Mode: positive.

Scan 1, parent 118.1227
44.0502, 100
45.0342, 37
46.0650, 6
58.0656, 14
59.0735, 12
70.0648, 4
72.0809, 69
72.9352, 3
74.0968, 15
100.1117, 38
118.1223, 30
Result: Level 2: N,N-Diethylethanolamine | C6H15NO | [M+H]+ | CCN(CC)CCO.
Peaks: 44.0502 C2H6N+ (loss of C4H10O); 45.0342 C2H5O+ (loss of C4H11N); 46.0650 C2H8N+ (loss of C4H8O); 58.0656 C3H8N+ (loss of C3H8O); 70.0648 C4H8N+ (loss of C2H8O); 72.0809 C4H10N+ (loss of C2H6O); 74.0968 C4H12N+ (loss of C2H4O); 100.1117 C6H14N+ (loss of H2O); 118.1223 C6H16NO+ precursor

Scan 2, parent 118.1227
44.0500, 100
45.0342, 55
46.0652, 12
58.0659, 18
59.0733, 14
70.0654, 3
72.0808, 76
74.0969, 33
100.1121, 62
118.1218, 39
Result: Level 2: N,N-Diethylethanolamine | C6H15NO | [M+H]+ | CCN(CC)CCO. Class: Organic nitrogen compounds / Organonitrogen compounds.
Peaks: 44.0500 C2H6N+ (loss of C4H10O); 45.0342 C2H5O+ (loss of C4H11N); 46.0652 C2H8N+ (loss of C4H8O); 58.0659 C3H8N+ (loss of C3H8O); 70.0654 C4H8N+ (loss of C2H8O); 72.0808 C4H10N+ (loss of C2H6O); 74.0969 C4H12N+ (loss of C2H4O); 100.1121 C6H14N+ (loss of H2O); 118.1218 C6H16NO+ precursor

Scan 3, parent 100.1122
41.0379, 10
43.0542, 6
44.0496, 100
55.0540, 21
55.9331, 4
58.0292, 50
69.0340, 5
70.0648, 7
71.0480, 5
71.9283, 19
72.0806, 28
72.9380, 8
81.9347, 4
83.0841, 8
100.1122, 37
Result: C6H14N+; most likely C6H13N as [M+H]+. No structure assigned. Confidence 0.97.
Peaks: 41.0379 C3H5+ (loss of C3H9N); 43.0542 C3H7+ (loss of C3H7N); 44.0496 C2H6N+ (loss of C4H8); 55.0540 C4H7+ (loss of C2H7N); 70.0648 C4H8N+ (loss of C2H6); 72.0806 C4H10N+ (loss of C2H4); 100.1122 C6H14N+ precursor
Chance of each structure for C6H13N [M+H]+: CC1CCCCN1 (0.13); Cyclohexylamine, NC1CCCCC1 (0.06); 2,5-dimethylpyrrolidine, CC1CCC(C)N1 (0.03); none of these (0.78)

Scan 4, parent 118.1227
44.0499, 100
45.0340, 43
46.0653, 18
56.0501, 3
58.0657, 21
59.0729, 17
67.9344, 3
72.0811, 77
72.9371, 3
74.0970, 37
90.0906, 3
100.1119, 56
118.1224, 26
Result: [M+H]+ of N,N-Diethylethanolamine (C6H15NO); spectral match. CCN(CC)CCO.
Peaks: 44.0499 C2H6N+ (loss of C4H10O); 45.0340 C2H5O+ (loss of C4H11N); 46.0653 C2H8N+ (loss of C4H8O); 56.0501 C3H6N+ (loss of C3H10O); 58.0657 C3H8N+ (loss of C3H8O); 72.0811 C4H10N+ (loss of C2H6O); 74.0970 C4H12N+ (loss of C2H4O); 100.1119 C6H14N+ (loss of H2O); 118.1224 C6H16NO+ precursor

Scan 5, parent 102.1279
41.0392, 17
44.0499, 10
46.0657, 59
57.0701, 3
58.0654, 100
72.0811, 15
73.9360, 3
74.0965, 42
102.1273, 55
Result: Ion formula C6H16N+; adduct and structure open. Confidence 1.00.
Peaks: 41.0392 C3H5+ (loss of C3H11N); 44.0499 C2H6N+ (loss of C4H10); 46.0657 C2H8N+ (loss of C4H8); 58.0654 C3H8N+ (loss of C3H8); 72.0811 C4H10N+ (loss of C2H6); 74.0965 C4H12N+ (loss of C2H4); 102.1273 C6H16N+ precursor

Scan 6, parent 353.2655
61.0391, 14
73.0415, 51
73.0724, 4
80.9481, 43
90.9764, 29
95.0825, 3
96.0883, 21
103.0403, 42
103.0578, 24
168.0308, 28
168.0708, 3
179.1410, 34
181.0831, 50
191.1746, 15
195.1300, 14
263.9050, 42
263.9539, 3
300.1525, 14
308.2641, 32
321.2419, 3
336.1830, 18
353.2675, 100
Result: No annotation.

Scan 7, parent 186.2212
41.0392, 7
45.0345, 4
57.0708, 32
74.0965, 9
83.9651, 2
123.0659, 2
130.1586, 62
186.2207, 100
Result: Ion formula C12H28N+; adduct and structure open. Confidence 1.00.
Peaks: 41.0392 C3H5+ (loss of C9H23N); 74.0965 C4H12N+ (loss of C8H16); 130.1586 C8H20N+ (loss of C4H8); 186.2207 C12H28N+ precursor

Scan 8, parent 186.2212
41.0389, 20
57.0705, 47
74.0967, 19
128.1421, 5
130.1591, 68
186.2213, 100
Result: Ion formula C12H28N+; adduct and structure open. Class: Organonitrogen compounds. Confidence 1.00.
Peaks: 41.0389 C3H5+ (loss of C9H23N); 57.0705 C4H9+ (loss of C8H19N); 74.0967 C4H12N+ (loss of C8H16); 130.1591 C8H20N+ (loss of C4H8); 186.2213 C12H28N+ precursor

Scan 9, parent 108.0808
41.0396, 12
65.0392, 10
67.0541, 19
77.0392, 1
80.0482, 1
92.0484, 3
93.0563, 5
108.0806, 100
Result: C7H9N, seen as [M+H]+. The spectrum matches 2,6-Dimethylpyridine, Cc1cccc(C)n1 (MSI level 2).
Peaks: 65.0392 C5H5+ (loss of C2H5N); 67.0541 C5H7+ (loss of C2H3N); 92.0484 C6H6N+ (loss of CH4); 93.0563 C6H7N+•; 108.0806 C7H10N+ precursor

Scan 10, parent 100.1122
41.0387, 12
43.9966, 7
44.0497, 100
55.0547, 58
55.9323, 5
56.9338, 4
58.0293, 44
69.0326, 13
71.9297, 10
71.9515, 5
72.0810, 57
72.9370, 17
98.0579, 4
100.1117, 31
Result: C6H14N+; most likely C6H13N as [M+H]+. No structure assigned. Confidence 0.97.
Peaks: 41.0387 C3H5+ (loss of C3H9N); 44.0497 C2H6N+ (loss of C4H8); 55.0547 C4H7+ (loss of C2H7N); 72.0810 C4H10N+ (loss of C2H4); 100.1117 C6H14N+ precursor
Chance of each structure for C6H13N [M+H]+: CC1CCCCN1 (0.13); Cyclohexylamine, NC1CCCCC1 (0.06); 2,5-dimethylpyrrolidine, CC1CCC(C)N1 (0.03); none of these (0.78)

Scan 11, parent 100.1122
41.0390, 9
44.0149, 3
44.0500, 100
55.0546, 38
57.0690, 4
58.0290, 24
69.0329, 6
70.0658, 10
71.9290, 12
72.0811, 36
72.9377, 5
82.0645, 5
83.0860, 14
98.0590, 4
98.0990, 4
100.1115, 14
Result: C6H14N+; most likely C6H13N as [M+H]+. No structure assigned. Confidence 0.97.
Peaks: 41.0390 C3H5+ (loss of C3H9N); 44.0500 C2H6N+ (loss of C4H8); 55.0546 C4H7+ (loss of C2H7N); 70.0658 C4H8N+ (loss of C2H6); 72.0811 C4H10N+ (loss of C2H4); 83.0860 C6H11+ (loss of NH3); 100.1115 C6H14N+ precursor
Chance of each structure for C6H13N [M+H]+: CC1CCCCN1 (0.13); Cyclohexylamine, NC1CCCCC1 (0.06); 2,5-dimethylpyrrolidine, CC1CCC(C)N1 (0.03); none of these (0.78)

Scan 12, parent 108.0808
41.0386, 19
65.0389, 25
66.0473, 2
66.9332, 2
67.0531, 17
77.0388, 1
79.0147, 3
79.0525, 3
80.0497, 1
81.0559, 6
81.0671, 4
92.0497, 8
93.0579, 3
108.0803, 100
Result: [M+H]+, C7H9N, c1ccc(C)nc1C, 2,6-Dimethylpyridine [level 2]. Compound class: Pyridines and derivatives.
Peaks: 41.0386 C3H5+ (loss of C4H5N); 65.0389 C5H5+ (loss of C2H5N); 67.0531 C5H7+ (loss of C2H3N); 80.0497 C5H6N+ (loss of C2H4); 92.0497 C6H6N+ (loss of CH4); 93.0579 C6H7N+•; 108.0803 C7H10N+ precursor

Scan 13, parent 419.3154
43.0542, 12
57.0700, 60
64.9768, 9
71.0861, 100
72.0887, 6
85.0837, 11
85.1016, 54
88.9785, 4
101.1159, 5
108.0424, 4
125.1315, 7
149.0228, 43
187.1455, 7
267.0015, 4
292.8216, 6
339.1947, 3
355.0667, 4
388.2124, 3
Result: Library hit: Bis(3,5,5-trimethylhexyl) phthalate; C26H42O4; [M+H]+; CC(CCOC(=O)c1ccccc1C(=O)OCCC(C)CC(C)(C)C)CC(C)(C)C. Ambiguous: Maxacalcitol (C=C1C(=CC=C2CCCC3(C)C2CCC3C(C)OCCC(C)(C)O)CC(O)CC1O) fits too.
Peaks: 43.0542 C3H7+; 57.0700 C4H9+; 71.0861 C5H11+; 85.1016 C6H13+; 149.0228 C8H5O3+

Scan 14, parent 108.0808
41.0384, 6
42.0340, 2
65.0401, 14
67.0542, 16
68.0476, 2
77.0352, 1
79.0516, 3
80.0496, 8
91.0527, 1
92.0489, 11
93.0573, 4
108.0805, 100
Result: C7H9N, seen as [M+H]+. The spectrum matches 2,6-Dimethylpyridine, Cc1cccc(C)n1 (MSI level 2). (Pyridines and derivatives).
Peaks: 41.0384 C3H5+ (loss of C4H5N); 42.0340 C2H4N+ (loss of C5H6); 67.0542 C5H7+ (loss of C2H3N); 80.0496 C5H6N+ (loss of C2H4); 92.0489 C6H6N+ (loss of CH4); 93.0573 C6H7N+•; 108.0805 C7H10N+ precursor

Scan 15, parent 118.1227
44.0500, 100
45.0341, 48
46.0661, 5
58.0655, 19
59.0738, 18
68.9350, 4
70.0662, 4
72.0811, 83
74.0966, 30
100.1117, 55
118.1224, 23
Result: [M+H]+ of N,N-Diethylethanolamine (C6H15NO); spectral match. C(O)CN(CC)CC. (Organic nitrogen compounds / Organonitrogen compounds).
Peaks: 44.0500 C2H6N+ (loss of C4H10O); 45.0341 C2H5O+ (loss of C4H11N); 58.0655 C3H8N+ (loss of C3H8O); 72.0811 C4H10N+ (loss of C2H6O); 74.0966 C4H12N+ (loss of C2H4O); 100.1117 C6H14N+ (loss of H2O); 118.1224 C6H16NO+ precursor

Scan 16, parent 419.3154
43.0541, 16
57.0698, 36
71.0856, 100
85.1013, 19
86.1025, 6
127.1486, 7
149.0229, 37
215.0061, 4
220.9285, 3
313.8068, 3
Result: C26H42O4, seen as [M+H]+. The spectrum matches Bis(3,5,5-trimethylhexyl) phthalate, CC(CCOC(=O)c1ccccc1C(=O)OCCC(C)CC(C)(C)C)CC(C)(C)C (MSI level 2). No standard was run, so an isomer is possible.
Peaks: 43.0541 C3H7+; 57.0698 C4H9+; 71.0856 C5H11+; 85.1013 C6H13+; 127.1486 C9H19+; 149.0229 C8H5O3+

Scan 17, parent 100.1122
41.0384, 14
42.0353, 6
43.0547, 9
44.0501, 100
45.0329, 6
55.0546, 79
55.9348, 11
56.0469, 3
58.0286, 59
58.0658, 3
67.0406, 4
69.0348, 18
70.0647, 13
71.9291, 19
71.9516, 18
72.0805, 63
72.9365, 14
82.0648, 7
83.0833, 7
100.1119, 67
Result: C6H14N+; most likely C6H13N as [M+H]+. No structure assigned. Confidence 0.97.
Peaks: 41.0384 C3H5+ (loss of C3H9N); 43.0547 C3H7+ (loss of C3H7N); 44.0501 C2H6N+ (loss of C4H8); 55.0546 C4H7+ (loss of C2H7N); 70.0647 C4H8N+ (loss of C2H6); 72.0805 C4H10N+ (loss of C2H4); 100.1119 C6H14N+ precursor
Chance of each structure for C6H13N [M+H]+: CC1CCCCN1 (0.13); Cyclohexylamine, NC1CCCCC1 (0.06); 2,5-dimethylpyrrolidine, CC1CCC(C)N1 (0.03); none of these (0.78)

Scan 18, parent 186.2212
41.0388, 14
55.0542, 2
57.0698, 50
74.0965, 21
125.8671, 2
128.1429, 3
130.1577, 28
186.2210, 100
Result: Ion formula C12H28N+; adduct and structure open. Class: Organonitrogen compounds. Confidence 1.00.
Peaks: 41.0388 C3H5+ (loss of C9H23N); 57.0698 C4H9+ (loss of C8H19N); 74.0965 C4H12N+ (loss of C8H16); 128.1429 C8H18N+ (loss of C4H10); 186.2210 C12H28N+ precursor

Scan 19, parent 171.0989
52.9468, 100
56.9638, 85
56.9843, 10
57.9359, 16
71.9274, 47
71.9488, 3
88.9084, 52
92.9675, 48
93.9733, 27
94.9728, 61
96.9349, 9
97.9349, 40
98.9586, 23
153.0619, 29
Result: Unknown.

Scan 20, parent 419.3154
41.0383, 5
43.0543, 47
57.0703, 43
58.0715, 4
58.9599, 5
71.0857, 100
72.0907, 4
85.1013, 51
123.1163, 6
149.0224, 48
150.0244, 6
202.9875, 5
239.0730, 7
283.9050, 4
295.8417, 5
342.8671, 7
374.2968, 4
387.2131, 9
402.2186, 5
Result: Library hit: Bis(3,5,5-trimethylhexyl) phthalate; C26H42O4; [M+H]+; CC(CCOC(=O)c1ccccc1C(=O)OCCC(C)CC(C)(C)C)CC(C)(C)C. Stereochemistry is not determined.
Peaks: 43.0543 C3H7+; 57.0703 C4H9+; 71.0857 C5H11+; 85.1013 C6H13+; 149.0224 C8H5O3+

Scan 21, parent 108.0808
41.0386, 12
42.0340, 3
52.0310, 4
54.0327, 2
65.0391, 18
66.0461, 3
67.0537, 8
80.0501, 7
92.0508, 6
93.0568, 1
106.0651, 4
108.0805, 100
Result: [M+H]+, C7H9N, Cc1cccc(C)n1, 2,6-Dimethylpyridine [level 2]. (Organoheterocyclic compounds > Pyridines and derivatives).
Peaks: 41.0386 C3H5+ (loss of C4H5N); 42.0340 C2H4N+ (loss of C5H6); 65.0391 C5H5+ (loss of C2H5N); 67.0537 C5H7+ (loss of C2H3N); 80.0501 C5H6N+ (loss of C2H4); 108.0805 C7H10N+ precursor

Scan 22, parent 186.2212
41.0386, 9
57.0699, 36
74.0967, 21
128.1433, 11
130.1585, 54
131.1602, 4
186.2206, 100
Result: Ion formula C12H28N+; adduct and structure open. Confidence 1.00.
Peaks: 41.0386 C3H5+ (loss of C9H23N); 57.0699 C4H9+ (loss of C8H19N); 74.0967 C4H12N+ (loss of C8H16); 128.1433 C8H18N+ (loss of C4H10); 130.1585 C8H20N+ (loss of C4H8); 186.2206 C12H28N+ precursor

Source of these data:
Organism or sample type: Homo sapiens
Acquired on: 6545 Q-TOF LC/MS
Study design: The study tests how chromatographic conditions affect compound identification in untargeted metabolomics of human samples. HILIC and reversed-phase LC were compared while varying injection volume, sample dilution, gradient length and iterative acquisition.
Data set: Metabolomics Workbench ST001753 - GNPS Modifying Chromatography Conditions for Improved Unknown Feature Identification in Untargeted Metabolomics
